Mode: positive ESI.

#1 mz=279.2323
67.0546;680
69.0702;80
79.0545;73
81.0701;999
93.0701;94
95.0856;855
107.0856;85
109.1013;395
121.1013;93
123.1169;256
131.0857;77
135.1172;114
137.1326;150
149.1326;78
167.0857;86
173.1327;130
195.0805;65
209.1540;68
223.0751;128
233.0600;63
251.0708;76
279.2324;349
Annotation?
Composition C18H31O2+; not identified further. Class: Fatty Acyls. Estimated probability 1.00. tR 11.0 min.
Assigned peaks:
- 279.2324 C18H31O2+ precursor
- 209.1540 C13H21O2+ loss of C5H10
- 149.1326 C11H17+ loss of C7H14O2
- 137.1326 C10H17+ loss of C8H14O2
- 135.1172 C10H15+ loss of C8H16O2
- 131.0857 C10H11+ loss of C8H20O2
- 123.1169 C9H15+ loss of C9H16O2
- 121.1013 C9H13+ loss of C9H18O2
- 109.1013 C8H13+ loss of C10H18O2
- 107.0856 C8H11+ loss of C10H20O2
- 95.0856 C7H11+ loss of C11H20O2
- 93.0701 C7H9+ loss of C11H22O2
- 81.0701 C6H9+ loss of C12H22O2
- 79.0545 C6H7+
- 69.0702 C5H9+
- 67.0546 C5H7+

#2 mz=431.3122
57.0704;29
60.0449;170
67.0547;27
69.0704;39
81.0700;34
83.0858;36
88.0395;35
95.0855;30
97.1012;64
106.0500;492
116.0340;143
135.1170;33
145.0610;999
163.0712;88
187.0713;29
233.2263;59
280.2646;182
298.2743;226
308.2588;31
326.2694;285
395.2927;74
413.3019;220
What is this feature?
Ion C22H43N2O6+, likely [M+H]+ of C22H42N2O6; structure open. Class: Carboxylic acids and derivatives. Estimated probability 0.99. tR 11.1 min.
Possible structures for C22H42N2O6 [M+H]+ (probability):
- N-3-hydroxy-13-methyl-hexadecanoyl glycyl-serine, CC(C)CCCCCCCCCCCC(O)CC(=O)NCC(=O)NC(CO)C(=O)O, p=30%
- CCCCCCCCCCCCCCC(O)CC(=O)NCC(=O)NC(CO)C(=O)O (in silico), p=3%
- CCCC(C)CCCCCCCCCC(O)CC(=O)NCC(=O)NC(CO)C(=O)O, p=3%
- something else, p=64%
Assigned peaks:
- 413.3019 C22H41N2O5+ loss of H2O
- 326.2694 C19H36NO3+ loss of C3H7NO3
- 298.2743 C18H36NO2+ loss of C4H7NO4
- 280.2646 C18H34NO+ loss of C4H9NO5
- 233.2263 C17H29+ loss of C5H14N2O6
- 163.0712 C5H11N2O4+
- 145.0610 C5H9N2O3+
- 116.0340 C4H6NO3+
- 106.0500 C3H8NO3+
- 97.1012 C7H13+
- 60.0449 C2H6NO+

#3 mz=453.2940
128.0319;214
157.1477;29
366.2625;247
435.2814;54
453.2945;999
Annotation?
Ion C22H42N2NaO6+, likely [M+Na]+ of C22H42N2O6; structure open. Estimated probability 0.98. tR 11.1 min.
Possible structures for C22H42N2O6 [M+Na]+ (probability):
- N-3-hydroxy-13-methyl-hexadecanoyl glycyl-serine, CC(C)CCCCCCCCCCCC(O)CC(=O)NCC(=O)NC(CO)C(=O)O, p=9%
- CCCCCCCCCCCCCCCC(=O)NC(CO)C(=O)NC(CO)C(=O)O (in silico), p=4%
- something else, p=87%
Assigned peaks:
- 453.2945 C22H42N2NaO6+ precursor
- 366.2625 C19H37NNaO4+ loss of C3H5NO2
- 128.0319 C3H7NNaO3+

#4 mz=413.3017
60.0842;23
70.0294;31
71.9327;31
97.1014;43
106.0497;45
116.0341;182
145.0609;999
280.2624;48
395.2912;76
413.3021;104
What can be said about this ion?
Composition C22H41N2O5+; not identified further. Another ion of the same compound would help confirm this. Estimated probability 0.94. tR 11.1 min.
Assigned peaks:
- 413.3021 C22H41N2O5+ precursor
- 395.2912 C22H39N2O4+ loss of H2O
- 145.0609 C5H9N2O3+
- 116.0341 C4H6NO3+
- 106.0497 C3H8NO3+
- 97.1014 C7H13+

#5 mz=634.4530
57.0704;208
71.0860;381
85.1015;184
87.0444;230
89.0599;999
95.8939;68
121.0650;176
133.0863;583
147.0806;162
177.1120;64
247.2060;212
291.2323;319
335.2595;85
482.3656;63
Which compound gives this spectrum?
[M+NH4]+, C33H60O10, C(COCCOCCOCCOc1ccc(CCCCCCCCC)cc1)OCCOCCOCCOCCOCCO, Nonoxynol-9 [level 2] Stereochemistry is not determined. tR 11.3 min.
Assigned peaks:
- 335.2595 C21H35O3+ (piece *CCOCCOCCOc1ccc(CCCCCCCCC)cc1)
- 291.2323 C19H31O2+ (piece *CCOCCOc1ccc(CCCCCCCCC)cc1)
- 247.2060 C17H27O+ (piece *CCOc1ccc(CCCCCCCCC)cc1)
- 177.1120 C8H17O4+ (piece *CCOCCOCCOCCO)
- 147.0806 C10H11O+
- 133.0863 C6H13O3+ (piece *CCOCCOCCO)
- 121.0650 C8H9O+
- 89.0599 C4H9O2+ (piece *CCOCCO)
- 87.0444 C4H7O2+
- 85.1015 C6H13+ (piece *CCCCCC)
- 71.0860 C5H11+ (piece *CCCCC)
- 57.0704 C4H9+ (piece *CCCC)

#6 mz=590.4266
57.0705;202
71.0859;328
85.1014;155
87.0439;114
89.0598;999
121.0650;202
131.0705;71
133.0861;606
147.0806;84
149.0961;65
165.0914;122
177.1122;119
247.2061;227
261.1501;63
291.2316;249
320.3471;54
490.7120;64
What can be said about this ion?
Ion C31H60NO9+, likely [M+NH4]+ of C31H56O9; structure open. Class: Phenol ethers. Estimated probability 0.98. tR 11.3 min.
Possible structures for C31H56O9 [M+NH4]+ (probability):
- CCCCCCCCCc1ccc(OCCOCCOCCOCCOCCOCCOCCOCCO)cc1, p=42%
- CCCCCCC(C)(C)c1ccc(OCCOCCOCCOCCOCCOCCOCCOCCO)cc1, p=7%
- CCC(C)CCC(CC)c1ccc(OCCOCCOCCOCCOCCOCCOCCOCCO)cc1, p=3%
- something else, p=48%
Assigned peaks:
- 291.2316 C19H31O2+
- 247.2061 C17H27O+
- 165.0914 C10H13O2+
- 149.0961 C10H13O+
- 147.0806 C10H11O+
- 131.0705 C6H11O3+
- 121.0650 C8H9O+
- 87.0439 C4H7O2+
- 85.1014 C6H13+
- 71.0859 C5H11+
- 57.0705 C4H9+

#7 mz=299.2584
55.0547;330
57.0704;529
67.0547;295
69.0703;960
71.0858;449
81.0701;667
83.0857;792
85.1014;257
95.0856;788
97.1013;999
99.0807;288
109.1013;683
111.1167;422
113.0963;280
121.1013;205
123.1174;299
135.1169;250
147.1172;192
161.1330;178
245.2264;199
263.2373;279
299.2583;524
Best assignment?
Composition C18H35O3+; not identified further. Estimated probability 1.00. tR 11.5 min.
Assigned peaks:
- 299.2583 C18H35O3+ precursor
- 263.2373 C18H31O+ loss of 2 H2O
- 245.2264 C18H29+ loss of 3 H2O
- 161.1330 C12H17+ loss of C6H18O3
- 147.1172 C11H15+ loss of C7H20O3
- 135.1169 C10H15+ loss of C8H20O3
- 123.1174 C9H15+ loss of C9H20O3
- 121.1013 C9H13+ loss of C9H22O3
- 113.0963 C7H13O+ loss of C11H22O2
- 111.1167 C8H15+ loss of C10H20O3
- 109.1013 C8H13+ loss of C10H22O3
- 99.0807 C6H11O+
- 97.1013 C7H13+
- 95.0856 C7H11+
- 85.1014 C6H13+
- 83.0857 C6H11+
- 81.0701 C6H9+
- 71.0858 C5H11+
- 69.0703 C5H9+
- 67.0547 C5H7+
- 57.0704 C4H9+
- 55.0547 C4H7+

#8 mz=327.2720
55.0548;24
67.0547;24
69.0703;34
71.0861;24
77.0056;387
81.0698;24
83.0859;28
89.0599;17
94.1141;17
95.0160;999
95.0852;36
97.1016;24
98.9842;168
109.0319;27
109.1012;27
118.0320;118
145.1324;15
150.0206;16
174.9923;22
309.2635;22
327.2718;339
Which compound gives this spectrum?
No annotation. tR 11.5 min.

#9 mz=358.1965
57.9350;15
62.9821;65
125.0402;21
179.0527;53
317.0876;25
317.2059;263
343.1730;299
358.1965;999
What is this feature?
Not annotated. tR 11.5 min.

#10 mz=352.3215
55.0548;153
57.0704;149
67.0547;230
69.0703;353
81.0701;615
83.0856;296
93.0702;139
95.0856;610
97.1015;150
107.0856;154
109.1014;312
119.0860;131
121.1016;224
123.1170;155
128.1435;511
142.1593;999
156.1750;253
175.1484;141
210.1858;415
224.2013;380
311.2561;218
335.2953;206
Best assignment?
Composition C22H42NO2+; not identified further. Estimated probability 0.95. tR 11.6 min.
Assigned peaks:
- 335.2953 C22H39O2+ loss of NH3
- 224.2013 C14H26NO+ loss of C8H16O
- 210.1858 C13H24NO+ loss of C9H18O
- 175.1484 C13H19+ loss of C9H23NO2
- 156.1750 C10H22N+ loss of C12H20O2
- 123.1170 C9H15+
- 121.1016 C9H13+
- 119.0860 C9H11+
- 109.1014 C8H13+
- 107.0856 C8H11+
- 97.1015 C7H13+
- 95.0856 C7H11+
- 93.0702 C7H9+
- 83.0856 C6H11+
- 81.0701 C6H9+
- 69.0703 C5H9+
- 67.0547 C5H7+
- 57.0704 C4H9+
- 55.0548 C4H7+

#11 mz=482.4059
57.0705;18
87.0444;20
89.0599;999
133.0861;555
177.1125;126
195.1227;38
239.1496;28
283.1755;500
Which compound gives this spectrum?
Ion C25H56NO7+, likely [M+NH4]+ of C25H52O7; structure open. Estimated probability 0.93. tR 11.6 min.
Possible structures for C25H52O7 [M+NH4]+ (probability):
- CCCCCCCCCCCCCOCCOCCOCCOCCOCCOCCO, p=28%
- CCCCCCCCCCCC(C)OCCOCCOCCOCCOCCOCCO (in silico), p=6%
- something else, p=66%
Assigned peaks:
- 283.1755 C12H27O7+ loss of C13H29N

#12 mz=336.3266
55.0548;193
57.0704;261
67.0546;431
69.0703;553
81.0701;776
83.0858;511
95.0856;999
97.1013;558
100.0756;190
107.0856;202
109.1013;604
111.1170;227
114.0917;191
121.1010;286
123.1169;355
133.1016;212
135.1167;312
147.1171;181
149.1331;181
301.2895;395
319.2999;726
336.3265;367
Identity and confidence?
Composition C22H42NO+; not identified further. Estimated probability 0.99. tR 11.7 min.
Assigned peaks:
- 336.3265 C22H42NO+ precursor
- 319.2999 C22H39O+ loss of NH3
- 301.2895 C22H37+ loss of H2O + NH3
- 149.1331 C11H17+ loss of C11H25NO
- 147.1171 C11H15+ loss of C11H27NO
- 135.1167 C10H15+
- 133.1016 C10H13+
- 123.1169 C9H15+
- 121.1010 C9H13+
- 114.0917 C6H12NO+
- 111.1170 C8H15+
- 109.1013 C8H13+
- 107.0856 C8H11+
- 100.0756 C5H10NO+
- 97.1013 C7H13+
- 95.0856 C7H11+
- 83.0858 C6H11+
- 81.0701 C6H9+
- 69.0703 C5H9+
- 67.0546 C5H7+
- 57.0704 C4H9+
- 55.0548 C4H7+

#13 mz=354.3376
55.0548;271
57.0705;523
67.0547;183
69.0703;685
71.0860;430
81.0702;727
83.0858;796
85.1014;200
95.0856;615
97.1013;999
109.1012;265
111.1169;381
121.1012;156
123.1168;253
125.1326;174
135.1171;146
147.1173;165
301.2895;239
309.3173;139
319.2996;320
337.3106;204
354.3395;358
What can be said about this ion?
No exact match. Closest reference: FA 22:1 amide ([M+H]+ 338.3417), shifted by +15.9949 (+O). 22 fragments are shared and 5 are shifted. That gives C22H43NO2 ([M+H]+). The scaffold is a hypothesis. tR 11.9 min.
Assigned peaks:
- 354.3395 C22H44NO2+ precursor
- 337.3106 C22H41O2+ loss of NH3
- 319.2996 C22H39O+ loss of H2O + NH3
- 135.1171 C10H15+
- 125.1326 C9H17+
- 123.1168 C9H15+
- 121.1012 C9H13+
- 111.1169 C8H15+
- 109.1012 C8H13+
- 97.1013 C7H13+
- 95.0856 C7H11+
- 85.1014 C6H13+
- 83.0858 C6H11+
- 81.0702 C6H9+
- 71.0860 C5H11+
- 69.0703 C5H9+
- 67.0547 C5H7+
- 57.0705 C4H9+
- 55.0548 C4H7+

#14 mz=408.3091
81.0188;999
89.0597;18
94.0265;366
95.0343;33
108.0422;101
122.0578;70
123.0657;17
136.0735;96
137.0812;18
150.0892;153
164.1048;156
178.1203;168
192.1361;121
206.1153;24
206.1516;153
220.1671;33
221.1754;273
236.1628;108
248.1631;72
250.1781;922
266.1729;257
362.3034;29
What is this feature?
Unassigned. tR 12.0 min.

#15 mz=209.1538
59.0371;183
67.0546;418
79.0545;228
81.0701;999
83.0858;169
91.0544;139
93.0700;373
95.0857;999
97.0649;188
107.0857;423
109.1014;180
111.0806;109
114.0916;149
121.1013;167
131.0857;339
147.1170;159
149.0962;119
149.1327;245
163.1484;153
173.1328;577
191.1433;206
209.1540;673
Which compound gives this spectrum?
Composition C13H21O2+; not identified further. Estimated probability 1.00. tR 12.0 min.
Assigned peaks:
- 209.1540 C13H21O2+ precursor
- 191.1433 C13H19O+ loss of H2O
- 173.1328 C13H17+ loss of 2 H2O
- 163.1484 C12H19+ loss of CH2O2
- 149.1327 C11H17+ loss of C2H4O2
- 149.0962 C10H13O+ loss of C3H8O
- 147.1170 C11H15+ loss of C2H6O2
- 131.0857 C10H11+ loss of C3H10O2
- 121.1013 C9H13+ loss of C4H8O2
- 111.0806 C7H11O+ loss of C6H10O
- 109.1014 C8H13+ loss of C5H8O2
- 107.0857 C8H11+ loss of C5H10O2
- 97.0649 C6H9O+ loss of C7H12O
- 95.0857 C7H11+ loss of C6H10O2
- 93.0700 C7H9+ loss of C6H12O2
- 91.0544 C7H7+ loss of C6H14O2
- 83.0858 C6H11+ loss of C7H10O2
- 81.0701 C6H9+ loss of C7H12O2
- 79.0545 C6H7+ loss of C7H14O2
- 67.0546 C5H7+ loss of C8H14O2

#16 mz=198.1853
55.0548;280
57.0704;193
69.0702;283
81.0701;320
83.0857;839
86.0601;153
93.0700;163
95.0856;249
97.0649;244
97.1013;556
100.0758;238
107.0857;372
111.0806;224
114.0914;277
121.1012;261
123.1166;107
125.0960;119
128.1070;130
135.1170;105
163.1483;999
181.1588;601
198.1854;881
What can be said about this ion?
Composition C12H24NO+; not identified further. Estimated probability 1.00. tR 12.0 min.
Assigned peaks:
- 198.1854 C12H24NO+ precursor
- 181.1588 C12H21O+ loss of NH3
- 163.1483 C12H19+ loss of H2O + NH3
- 135.1170 C10H15+ loss of C2H9NO
- 128.1070 C7H14NO+ loss of C5H10
- 125.0960 C8H13O+ loss of C4H11N
- 123.1166 C9H15+ loss of C3H9NO
- 121.1012 C9H13+ loss of C3H11NO
- 114.0914 C6H12NO+ loss of C6H12
- 111.0806 C7H11O+ loss of C5H13N
- 107.0857 C8H11+ loss of C4H13NO
- 100.0758 C5H10NO+ loss of C7H14
- 97.1013 C7H13+ loss of C5H11NO
- 97.0649 C6H9O+ loss of C6H15N
- 95.0856 C7H11+ loss of C5H13NO
- 93.0700 C7H9+ loss of C5H15NO
- 86.0601 C4H8NO+ loss of C8H16
- 83.0857 C6H11+ loss of C6H13NO
- 81.0701 C6H9+ loss of C6H15NO
- 69.0702 C5H9+ loss of C7H15NO
- 57.0704 C4H9+ loss of C8H15NO
- 55.0548 C4H7+ loss of C8H17NO

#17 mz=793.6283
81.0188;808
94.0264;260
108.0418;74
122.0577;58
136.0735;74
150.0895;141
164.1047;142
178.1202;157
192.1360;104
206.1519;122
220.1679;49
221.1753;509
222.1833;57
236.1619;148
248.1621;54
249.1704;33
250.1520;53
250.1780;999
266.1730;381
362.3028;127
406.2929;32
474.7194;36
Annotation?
Unassigned. tR 12.0 min.

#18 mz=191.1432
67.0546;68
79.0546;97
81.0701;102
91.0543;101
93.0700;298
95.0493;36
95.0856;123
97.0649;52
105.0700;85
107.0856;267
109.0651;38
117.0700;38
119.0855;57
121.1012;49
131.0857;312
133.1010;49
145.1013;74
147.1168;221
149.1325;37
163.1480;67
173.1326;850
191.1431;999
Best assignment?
Composition C13H19O+; not identified further. Estimated probability 1.00. Possibly an in-source product of scan 15. tR 12.0 min.
Assigned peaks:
- 191.1431 C13H19O+ precursor
- 173.1326 C13H17+ loss of H2O
- 163.1480 C12H19+ loss of CO
- 149.1325 C11H17+ loss of C2H2O
- 147.1168 C11H15+ loss of C2H4O
- 145.1013 C11H13+ loss of C2H6O
- 133.1010 C10H13+ loss of C3H6O
- 131.0857 C10H11+ loss of C3H8O
- 121.1012 C9H13+ loss of C4H6O
- 119.0855 C9H11+ loss of C4H8O
- 117.0700 C9H9+ loss of C4H10O
- 109.0651 C7H9O+ loss of C6H10
- 107.0856 C8H11+ loss of C5H8O
- 105.0700 C8H9+ loss of C5H10O
- 97.0649 C6H9O+ loss of C7H10
- 95.0856 C7H11+ loss of C6H8O
- 95.0493 C6H7O+ loss of C7H12
- 93.0700 C7H9+ loss of C6H10O
- 91.0543 C7H7+ loss of C6H12O
- 81.0701 C6H9+ loss of C7H10O
- 79.0546 C6H7+ loss of C7H12O
- 67.0546 C5H7+ loss of C8H12O

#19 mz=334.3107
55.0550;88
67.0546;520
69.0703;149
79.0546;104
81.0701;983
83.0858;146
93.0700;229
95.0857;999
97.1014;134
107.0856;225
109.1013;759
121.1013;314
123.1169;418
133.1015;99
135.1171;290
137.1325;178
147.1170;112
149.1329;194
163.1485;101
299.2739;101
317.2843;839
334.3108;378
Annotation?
Composition C22H40NO+; not identified further. Class: Fatty Acyls. Estimated probability 1.00. tR 12.1 min.
Assigned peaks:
- 334.3108 C22H40NO+ precursor
- 317.2843 C22H37O+ loss of NH3
- 299.2739 C22H35+ loss of H2O + NH3
- 163.1485 C12H19+ loss of C10H21NO
- 149.1329 C11H17+ loss of C11H23NO
- 147.1170 C11H15+ loss of C11H25NO
- 137.1325 C10H17+ loss of C12H23NO
- 135.1171 C10H15+ loss of C12H25NO
- 133.1015 C10H13+
- 123.1169 C9H15+
- 121.1013 C9H13+
- 109.1013 C8H13+
- 107.0856 C8H11+
- 97.1014 C7H13+
- 95.0857 C7H11+
- 93.0700 C7H9+
- 83.0858 C6H11+
- 81.0701 C6H9+
- 79.0546 C6H7+
- 69.0703 C5H9+
- 67.0546 C5H7+
- 55.0550 C4H7+

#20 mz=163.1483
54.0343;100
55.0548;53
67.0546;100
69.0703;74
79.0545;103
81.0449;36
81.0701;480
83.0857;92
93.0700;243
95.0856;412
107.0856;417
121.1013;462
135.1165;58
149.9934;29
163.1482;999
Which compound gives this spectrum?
Composition C12H19+; not identified further. Estimated probability 0.99. tR 12.1 min.
Assigned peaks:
- 163.1482 C12H19+ precursor
- 135.1165 C10H15+ loss of C2H4
- 121.1013 C9H13+ loss of C3H6
- 107.0856 C8H11+ loss of C4H8
- 95.0856 C7H11+ loss of C5H8
- 93.0700 C7H9+ loss of C5H10
- 83.0857 C6H11+ loss of C6H8
- 81.0701 C6H9+ loss of C6H10
- 79.0545 C6H7+ loss of C6H12
- 69.0703 C5H9+ loss of C7H10
- 67.0546 C5H7+ loss of C7H12
- 55.0548 C4H7+ loss of C8H12

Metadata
Organism: Bacteroides thetaiotaomicron
Acquired on: Q Exactive
Preparation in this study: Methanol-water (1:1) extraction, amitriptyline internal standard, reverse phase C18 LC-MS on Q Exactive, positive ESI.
Sample: medium: diluted BHI; method: C18 reverse phase, positive ESI, Q Exactive; treatment: reference chemical mix; strain: VPI-5482; material: culture supernatant; dose: 50 uL; setting: anaerobic; time: 6 h; extract: methanol-water (1:1)
Project: Bacteroides thetaiotaomicron
Accession: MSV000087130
